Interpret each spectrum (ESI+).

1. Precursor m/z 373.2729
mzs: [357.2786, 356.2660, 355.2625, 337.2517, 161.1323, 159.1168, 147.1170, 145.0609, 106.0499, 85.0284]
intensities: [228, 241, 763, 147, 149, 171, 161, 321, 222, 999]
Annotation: Ion formula C24H37O3+; adduct and structure open. Class: Steroids and steroid derivatives. Estimated probability 1.00. tR 305 s.
Peak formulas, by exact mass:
  85.0284 C4H5O2+
  147.1170 C11H15+
  159.1168 C12H15+
  161.1323 C12H17+
  337.2517 C24H33O+ (loss of 2 H2O)
  355.2625 C24H35O2+ (loss of H2O)

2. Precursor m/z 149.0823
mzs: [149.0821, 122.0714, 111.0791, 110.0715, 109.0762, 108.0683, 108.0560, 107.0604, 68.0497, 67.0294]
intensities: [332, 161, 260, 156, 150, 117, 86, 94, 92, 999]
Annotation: Ion formula C7H9N4+; adduct and structure open. Estimated probability 1.00. tR 342 s.
Peak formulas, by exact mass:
  67.0294 C3H3N2+ (loss of C4H6N2)
  68.0497 C4H6N+ (loss of C3H3N3)
  107.0604 C6H7N2+ (loss of CH2N2)
  108.0560 C5H6N3+ (loss of C2H3N)
  108.0683 C6H8N2+•
  109.0762 C6H9N2+ (loss of CN2)
  110.0715 C5H8N3+ (loss of C2HN)
  122.0714 C6H8N3+ (loss of HCN)
  149.0821 C7H9N4+ precursor

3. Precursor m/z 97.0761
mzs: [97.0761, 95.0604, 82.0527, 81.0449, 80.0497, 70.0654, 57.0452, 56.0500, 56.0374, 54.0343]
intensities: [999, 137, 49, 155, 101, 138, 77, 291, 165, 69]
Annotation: Ion formula C5H9N2+; adduct and structure open. Estimated probability 1.00. tR 424 s.
Peak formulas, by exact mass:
  54.0343 C3H4N+ (loss of C2H5N)
  56.0500 C3H6N+ (loss of C2H3N)
  57.0452 C2H5N2+ (loss of C3H4)
  70.0654 C4H8N+ (loss of HCN)
  80.0497 C5H6N+ (loss of NH3)
  81.0449 C4H5N2+ (loss of CH4)
  97.0761 C5H9N2+ precursor

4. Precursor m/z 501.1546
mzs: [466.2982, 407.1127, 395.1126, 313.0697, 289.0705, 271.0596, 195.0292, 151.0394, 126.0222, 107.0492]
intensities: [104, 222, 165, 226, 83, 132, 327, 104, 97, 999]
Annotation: Likely formula C29H24O8 ([M+H]+, ion C29H25O8+). Class: Diarylheptanoids. Estimated probability 0.96. tR 281 s.
Peak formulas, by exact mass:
  107.0492 C7H7O+
  151.0394 C8H7O3+
  195.0292 C9H7O5+
  271.0596 C15H11O5+
  289.0705 C15H13O6+
  313.0697 C17H13O6+ (loss of C12H12O2)
  395.1126 C22H19O7+ (loss of C7H6O)
  407.1127 C23H19O7+ (loss of C6H6O)
Ranked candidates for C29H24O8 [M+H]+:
  gericudranin D, O=C1c2c(O)c(Cc3ccc(O)cc3)c(O)c(Cc3ccc(O)cc3)c2OC(c2ccc(O)cc2)C1O (0.13)
  none of these (0.87)

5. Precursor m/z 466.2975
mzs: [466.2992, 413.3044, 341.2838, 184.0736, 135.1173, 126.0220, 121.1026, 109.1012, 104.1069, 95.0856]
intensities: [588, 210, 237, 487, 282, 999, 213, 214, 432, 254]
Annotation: Formula only (level 4): ion C26H44NO4S+; adduct uncertain. tR 282 s.
Peak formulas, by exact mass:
  95.0856 C7H11+
  104.1069 C5H14NO+
  109.1012 C8H13+
  126.0220 C2H8NO3S+
  135.1173 C10H15+
  184.0736 C9H12O4+•
  341.2838 C24H37O+ (loss of C2H7NO3S)
  466.2992 C26H44NO4S+ precursor

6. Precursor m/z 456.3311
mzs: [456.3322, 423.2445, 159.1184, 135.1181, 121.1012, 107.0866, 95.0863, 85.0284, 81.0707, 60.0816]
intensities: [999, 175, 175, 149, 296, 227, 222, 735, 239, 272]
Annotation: Fragments are those of a acylcarnitine. Mass fits CAR 18:2;O2, C25H45NO6, as [M+H]+. tR 274 s.
Peak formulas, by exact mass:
  60.0816 C3H10N+
  81.0707 C6H9+
  85.0284 C4H5O2+
  95.0863 C7H11+
  107.0866 C8H11+
  121.1012 C9H13+
  456.3322 C25H46NO6+ precursor

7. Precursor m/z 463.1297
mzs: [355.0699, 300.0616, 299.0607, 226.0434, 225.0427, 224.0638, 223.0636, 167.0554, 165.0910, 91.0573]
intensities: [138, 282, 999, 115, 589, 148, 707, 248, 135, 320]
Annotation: Ion formula C23H22F3N2O3S+; adduct and structure open. Estimated probability 0.99. tR 336 s.
Peak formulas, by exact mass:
  91.0573 C4H11S+
  165.0910 C10H13O2+

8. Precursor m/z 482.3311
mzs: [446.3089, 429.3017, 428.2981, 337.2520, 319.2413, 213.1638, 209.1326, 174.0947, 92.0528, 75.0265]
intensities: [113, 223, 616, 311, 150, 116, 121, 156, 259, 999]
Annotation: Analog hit: Met-CA | CSCCC(NC(=O)CCC(C)C1CCC2C3C(O)CC4CC(O)CCC4(C)C3CC(O)C12C)C(=O)O | [M+H]+ | delta -58.0055 | -C2H2O2. (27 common, 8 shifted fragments) Ion C27H48NO4S+, neutral C27H47NO4S. The link is tentative. tR 271 s.
Peak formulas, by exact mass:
  75.0265 C3H7S+
  92.0528 C3H10NS+
  174.0947 C8H16NOS+
  209.1326 C16H17+
  213.1638 C16H21+
  319.2413 C24H31+ (loss of C3H17NO4S)
  337.2520 C24H33O+ (loss of C3H15NO3S)
  428.2981 C27H42NOS+ (loss of 3 H2O)
  446.3089 C27H44NO2S+ (loss of 2 H2O)

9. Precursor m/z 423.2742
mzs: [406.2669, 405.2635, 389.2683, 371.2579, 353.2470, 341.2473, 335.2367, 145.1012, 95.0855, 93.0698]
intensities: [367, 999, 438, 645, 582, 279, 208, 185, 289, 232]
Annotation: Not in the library, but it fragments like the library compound (CC(CCC(=O)O)C1CCC2C3C(=O)C(O)C4CC(O)CCC4(C)C3CCC12C) offset by +15.9949 = +O. (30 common, 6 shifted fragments) Likely C24H38O6, observed as [M+H]+. The formula is firmer than the structure. tR 258 s.
Peak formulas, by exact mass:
  93.0698 C7H9+
  95.0855 C7H11+
  145.1012 C11H13+
  341.2473 C23H33O2+ (loss of CH6O4)
  405.2635 C24H37O5+ (loss of H2O)

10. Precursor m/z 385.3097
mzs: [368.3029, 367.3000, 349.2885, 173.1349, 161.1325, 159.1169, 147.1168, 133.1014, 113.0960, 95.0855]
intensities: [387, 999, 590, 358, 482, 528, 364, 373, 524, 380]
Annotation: Ion formula C26H41O2+; adduct and structure open. Class: Steroids and steroid derivatives. Estimated probability 0.99. tR 292 s.
Peak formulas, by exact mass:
  95.0855 C7H11+
  113.0960 C7H13O+
  133.1014 C10H13+
  147.1168 C11H15+
  159.1169 C12H15+
  161.1325 C12H17+
  349.2885 C26H37+ (loss of 2 H2O)
  367.3000 C26H39O+ (loss of H2O)

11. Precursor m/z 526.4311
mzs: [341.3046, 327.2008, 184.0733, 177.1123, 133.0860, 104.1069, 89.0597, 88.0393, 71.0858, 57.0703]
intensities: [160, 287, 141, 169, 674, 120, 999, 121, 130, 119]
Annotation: Likely formula C27H56O8 ([M+NH4]+, ion C27H60NO8+). Class: Organooxygen compounds. Estimated probability 0.93. tR 336 s.
Peak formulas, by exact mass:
  57.0703 C4H9+
  71.0858 C5H11+
  184.0733 C9H12O4+•
  327.2008 C14H31O8+ (loss of C13H29N)
Ranked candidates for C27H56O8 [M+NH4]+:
  CCCCCCCCCCCCCOCCOCCOCCOCCOCCOCCOCCO (0.19)
  CCCCCCCCCCCC(C)OCCOCCOCCOCCOCCOCCOCCO (in silico) (0.10)
  none of these (0.71)

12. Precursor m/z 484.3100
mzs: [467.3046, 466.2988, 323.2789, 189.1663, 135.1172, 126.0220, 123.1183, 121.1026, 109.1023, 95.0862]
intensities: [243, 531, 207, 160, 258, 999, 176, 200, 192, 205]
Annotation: Tentative: Taurolithocholic acid (C26H45NO5S, [M+H]+), CC(CCC(=O)NCCS(=O)(=O)O)C1CCC2C3CCC4CC(O)CCC4(C)C3CCC12C, or a close isomer. tR 282 s.
Peak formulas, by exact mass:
  95.0862 C7H11+
  126.0220 C2H8NO3S+
  135.1172 C10H15+
  189.1663 C11H25S+
  323.2789 C21H39S+ (loss of C5H7NO5)
  466.2988 C26H44NO4S+ (loss of H2O)

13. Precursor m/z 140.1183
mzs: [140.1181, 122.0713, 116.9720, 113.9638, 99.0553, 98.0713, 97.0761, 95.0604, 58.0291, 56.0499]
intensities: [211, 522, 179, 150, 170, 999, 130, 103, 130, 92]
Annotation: Likely formula C7H13N3 ([M+H]+, ion C7H14N3+). Estimated probability 0.96. tR 354 s.
Peak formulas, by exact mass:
  56.0499 C3H6N+ (loss of C4H8N2)
  95.0604 C5H7N2+ (loss of C2H7N)
  97.0761 C5H9N2+ (loss of C2H5N)
  98.0713 C4H8N3+ (loss of C3H6)
  140.1181 C7H14N3+ precursor

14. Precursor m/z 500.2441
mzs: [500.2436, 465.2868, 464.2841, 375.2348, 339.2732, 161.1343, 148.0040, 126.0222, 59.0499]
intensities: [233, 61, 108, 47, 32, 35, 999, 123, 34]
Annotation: Ion formula C26H39NNaO5S+; adduct and structure open. This ion alone may not settle the call. Estimated probability 0.94. tR 255 s.
Peak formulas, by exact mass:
  126.0222 C2H8NO3S+
  500.2436 C26H39NNaO5S+ precursor

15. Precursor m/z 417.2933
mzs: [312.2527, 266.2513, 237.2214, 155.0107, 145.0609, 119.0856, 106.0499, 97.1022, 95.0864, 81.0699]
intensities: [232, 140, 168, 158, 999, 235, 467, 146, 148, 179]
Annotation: Likely formula C21H40N2O6 ([M+H]+, ion C21H41N2O6+). Estimated probability 0.95. tR 309 s.
Peak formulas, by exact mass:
  81.0699 C6H9+
  95.0864 C7H11+
  97.1022 C7H13+
  106.0499 C3H8NO3+
  119.0856 C9H11+
  145.0609 C5H9N2O3+
  237.2214 C16H29O+ (loss of C5H12N2O5)
  312.2527 C18H34NO3+ (loss of C3H7NO3)
Ranked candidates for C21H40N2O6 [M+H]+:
  CCCCCCCCCCCCCC(O)CC(=O)NCC(=O)NC(CO)C(=O)O (in silico) (0.15)
  CC(C)CCCCCCCCCCC(O)CC(=O)NCC(=O)NC(CO)C(=O)O (in silico) (0.06)
  none of these (0.79)

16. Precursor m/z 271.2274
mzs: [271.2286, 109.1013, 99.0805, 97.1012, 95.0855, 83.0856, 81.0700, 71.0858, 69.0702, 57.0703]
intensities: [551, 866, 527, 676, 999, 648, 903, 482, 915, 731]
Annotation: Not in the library, but it fragments like FA 18:2;O offset by -26.0157 = -C2H2. (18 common, 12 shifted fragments) So [M+H]+ of C16H30O3. Suggests C2H2 fewer. The formula is firmer than the structure. tR 317 s.
Peak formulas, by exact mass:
  57.0703 C4H9+
  69.0702 C5H9+
  71.0858 C5H11+
  81.0700 C6H9+ (loss of C10H22O3)
  83.0856 C6H11+ (loss of C10H20O3)
  95.0855 C7H11+ (loss of C9H20O3)
  97.1012 C7H13+ (loss of C9H18O3)
  99.0805 C6H11O+ (loss of C10H20O2)
  109.1013 C8H13+ (loss of C8H18O3)
  271.2286 C16H31O3+ precursor

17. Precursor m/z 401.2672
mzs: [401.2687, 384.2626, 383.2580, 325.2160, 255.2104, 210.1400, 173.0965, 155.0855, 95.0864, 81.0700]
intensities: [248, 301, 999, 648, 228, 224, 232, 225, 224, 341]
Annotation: Ion formula C25H37O4+; adduct and structure open. Estimated probability 0.99. tR 293 s.
Peak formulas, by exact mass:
  81.0700 C6H9+
  95.0864 C7H11+
  155.0855 C12H11+
  173.0965 C12H13O+
  210.1400 C16H18+•
  255.2104 C19H27+ (loss of C6H10O4)
  325.2160 C22H29O2+ (loss of C3H8O2)
  383.2580 C25H35O3+ (loss of H2O)
  401.2687 C25H37O4+ precursor
Ranked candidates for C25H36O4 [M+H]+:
  Neocyclocitrinol C, CC(=CC(O)C(C)O)C1CCC2C3=CC(=O)C4CC(=CCC(O)C4)C3CCC12C (0.10)
  Cyclocitrinol, CC(O)C=CC(C)(O)C1CCC2C3=CC(=O)C4CC(=CCC(O)C4)C3CCC21C (0.09)
  Isocyclocitrinol B, CC=CC(O)C(C)(O)C1CCC2C3=CC(=O)C4CC(=CCC(O)C4)C3CCC21C (0.05)
  none of these (0.76)

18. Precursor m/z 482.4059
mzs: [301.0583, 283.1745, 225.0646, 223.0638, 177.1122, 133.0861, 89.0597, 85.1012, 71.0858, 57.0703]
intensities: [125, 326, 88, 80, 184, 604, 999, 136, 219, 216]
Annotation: Likely formula C25H52O7 ([M+NH4]+, ion C25H56NO7+). Estimated probability 0.95. tR 335 s.
Peak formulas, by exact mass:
  57.0703 C4H9+
  71.0858 C5H11+
  85.1012 C6H13+
  283.1745 C12H27O7+ (loss of C13H29N)
Ranked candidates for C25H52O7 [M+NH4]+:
  CCCCCCCCCCCCCOCCOCCOCCOCCOCCOCCO (0.48)
  none of these (0.52)

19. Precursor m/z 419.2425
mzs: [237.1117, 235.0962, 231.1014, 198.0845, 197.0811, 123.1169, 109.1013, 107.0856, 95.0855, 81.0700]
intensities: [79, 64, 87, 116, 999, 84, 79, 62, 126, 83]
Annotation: Ion formula C24H35O6+; adduct and structure open. Class: Prenol lipids. Estimated probability 0.99. tR 322 s.
Peak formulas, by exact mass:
  81.0700 C6H9+
  95.0855 C7H11+
  107.0856 C8H11+
  109.1013 C8H13+
  123.1169 C9H15+
  197.0811 C10H13O4+
  231.1014 C14H15O3+ (loss of C10H20O3)
  235.0962 C13H15O4+ (loss of C11H20O2)
  237.1117 C13H17O4+ (loss of C11H18O2)

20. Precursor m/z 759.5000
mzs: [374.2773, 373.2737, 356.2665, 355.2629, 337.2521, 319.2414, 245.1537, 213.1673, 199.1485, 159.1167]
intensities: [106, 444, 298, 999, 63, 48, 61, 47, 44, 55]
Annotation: No confident match or formula. tR 264 s.

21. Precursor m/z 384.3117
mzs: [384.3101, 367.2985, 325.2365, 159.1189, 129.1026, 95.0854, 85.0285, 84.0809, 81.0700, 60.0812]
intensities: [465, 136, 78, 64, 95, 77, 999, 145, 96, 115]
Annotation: Level 3: CAR 15:1 | C22H41NO4 | [M+H]+. tR 304 s.
Peak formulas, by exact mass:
  60.0812 C3H10N+
  81.0700 C6H9+
  84.0809 C5H10N+
  85.0285 C4H5O2+
  95.0854 C7H11+
  325.2365 C19H33O4+ (loss of C3H9N)
  384.3101 C22H42NO4+ precursor

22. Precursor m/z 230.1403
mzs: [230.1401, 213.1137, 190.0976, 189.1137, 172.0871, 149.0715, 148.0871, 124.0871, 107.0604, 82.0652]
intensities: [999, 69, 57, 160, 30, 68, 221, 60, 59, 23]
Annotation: Ion formula C12H16N5+; adduct and structure open. Class: Diazines. Estimated probability 1.00. tR 465 s.
Peak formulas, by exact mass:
  82.0652 C5H8N+ (loss of C7H8N4)
  107.0604 C6H7N2+ (loss of C6H9N3)
  124.0871 C6H10N3+ (loss of C6H6N2)
  148.0871 C8H10N3+ (loss of C4H6N2)
  172.0871 C10H10N3+ (loss of C2H6N2)
  189.1137 C10H13N4+ (loss of C2H3N)
  213.1137 C12H13N4+ (loss of NH3)
  230.1401 C12H16N5+ precursor

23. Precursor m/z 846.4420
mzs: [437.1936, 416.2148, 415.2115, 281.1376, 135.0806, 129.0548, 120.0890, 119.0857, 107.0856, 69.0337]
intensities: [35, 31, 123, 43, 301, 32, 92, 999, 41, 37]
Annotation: Not annotated. tR 294 s.

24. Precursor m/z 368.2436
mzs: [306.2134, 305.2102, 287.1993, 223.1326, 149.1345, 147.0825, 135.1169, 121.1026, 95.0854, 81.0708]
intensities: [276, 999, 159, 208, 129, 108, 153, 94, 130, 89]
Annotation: Likely formula C20H30O5 ([M+NH4]+, ion C20H34NO5+). Estimated probability 0.97. tR 266 s.
Peak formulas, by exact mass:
  81.0708 C6H9+
  95.0854 C7H11+
  135.1169 C10H15+
  223.1326 C13H19O3+ (loss of C7H15NO2)
  287.1993 C19H27O2+ (loss of CH7NO3)
  305.2102 C19H29O3+ (loss of CH5NO2)

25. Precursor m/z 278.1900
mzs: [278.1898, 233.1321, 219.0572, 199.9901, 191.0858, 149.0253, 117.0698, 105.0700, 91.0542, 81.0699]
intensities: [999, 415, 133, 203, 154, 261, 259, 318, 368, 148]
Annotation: Ion formula C20H24N+; adduct and structure open. Estimated probability 1.00. tR 253 s.
Peak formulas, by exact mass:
  81.0699 C6H9+ (loss of C14H15N)
  91.0542 C7H7+ (loss of C13H17N)
  105.0700 C8H9+ (loss of C12H15N)
  117.0698 C9H9+ (loss of C11H15N)
  191.0858 C15H11+ (loss of C5H13N)
  233.1321 C18H17+ (loss of C2H7N)
  278.1898 C20H24N+ precursor

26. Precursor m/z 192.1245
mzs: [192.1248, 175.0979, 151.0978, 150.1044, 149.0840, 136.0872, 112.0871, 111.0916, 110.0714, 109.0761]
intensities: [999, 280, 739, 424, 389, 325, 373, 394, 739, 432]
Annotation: Ion formula C9H14N5+; adduct and structure open. Estimated probability 0.96. tR 341 s.
Peak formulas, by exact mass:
  109.0761 C6H9N2+ (loss of C3H5N3)
  110.0714 C5H8N3+ (loss of C4H6N2)
  111.0916 C6H11N2+ (loss of C3H3N3)
  112.0871 C5H10N3+ (loss of C4H4N2)
  136.0872 C7H10N3+ (loss of C2H4N2)
  151.0978 C7H11N4+ (loss of C2H3N)
  175.0979 C9H11N4+ (loss of NH3)
  192.1248 C9H14N5+ precursor

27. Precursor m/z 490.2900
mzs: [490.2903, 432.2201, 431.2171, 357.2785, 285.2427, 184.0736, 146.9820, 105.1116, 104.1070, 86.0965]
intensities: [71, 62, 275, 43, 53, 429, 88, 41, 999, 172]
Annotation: Lipid LPC 14:0 (C22H46NO7P, [M+Na]+), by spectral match. Branching and the place of the chain on the backbone are not determined. (lysophosphatidylcholine). tR 297 s.
Peak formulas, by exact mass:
  86.0965 C5H12N+
  104.1070 C5H14NO+
  146.9820 C2H5NaO4P+
  285.2427 C17H33O3+
  431.2171 C19H37NaO7P+ (loss of C3H9N)
  490.2903 C22H46NNaO7P+ precursor

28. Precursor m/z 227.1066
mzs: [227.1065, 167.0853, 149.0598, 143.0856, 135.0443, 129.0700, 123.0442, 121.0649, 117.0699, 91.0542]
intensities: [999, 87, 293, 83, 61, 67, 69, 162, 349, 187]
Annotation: Ion formula C15H15O2+; adduct and structure open. Estimated probability 1.00. tR 294 s.
Peak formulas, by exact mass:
  91.0542 C7H7+ (loss of C8H8O2)
  117.0699 C9H9+ (loss of C6H6O2)
  121.0649 C8H9O+ (loss of C7H6O)
  123.0442 C7H7O2+ (loss of C8H8)
  129.0700 C10H9+ (loss of C5H6O2)
  135.0443 C8H7O2+ (loss of C7H8)
  143.0856 C11H11+ (loss of C4H4O2)
  149.0598 C9H9O2+ (loss of C6H6)
  167.0853 C13H11+ (loss of C2H4O2)
  227.1065 C15H15O2+ precursor

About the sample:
Source: Mus musculus
Mass spectrometer: Q Exactive
Run details: genotype: Ldlr knockout; medium: high-fat diet; time: age 14.5 weeks; method: RPLC positive mode Q Exactive; treatment: intermittent hypoxia and hypercapnia; health: obstructive sleep apnea model; material: feces
Dataset: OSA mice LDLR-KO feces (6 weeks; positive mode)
